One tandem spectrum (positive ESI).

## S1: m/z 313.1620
over 30% at m/z 313.1620 [precursor].
5 to 30% at m/z 85.0654 [C5H9O+]; 87.0446 [C4H7O2+]; 89.0603 [C4H9O2+]; 93.0703 [C7H9+]; 107.0858 [C8H11+]; 109.0653 [C7H9O+]; 119.0857 [C9H11+ (C5H15NaO6 lost)]; 121.0650 [C8H9O+ (C6H17NaO5 lost)]; 135.0806 [C9H11O+ (C5H15NaO5 lost)]; 163.0754 [C10H11O2+ (C4H15NaO4 lost)]; 203.1066 [C13H15O2+ (CH11NaO4 lost)]; 231.1376; 249.1481; 277.1429.
up to 5% at m/z 123.0808 [C8H11O+ (C6H15NaO5 lost)]; 278.1462; 295.1551.
ID: Likely formula C14H26O6 ([M+Na]+, ion C14H26NaO6+). Class: Fatty Acyls. This ion alone may not settle the call. It comes off at 332 s.

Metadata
Source given for the study: environmental samples
Mass spectrometer: Q Exactive
Setting: reef
Material: seawater dissolved organic matter
Method: C18 reverse phase, Q Exactive
Extract: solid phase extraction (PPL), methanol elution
Depth (m): 10
Data set: DOM samples from Aruba 2019
Repository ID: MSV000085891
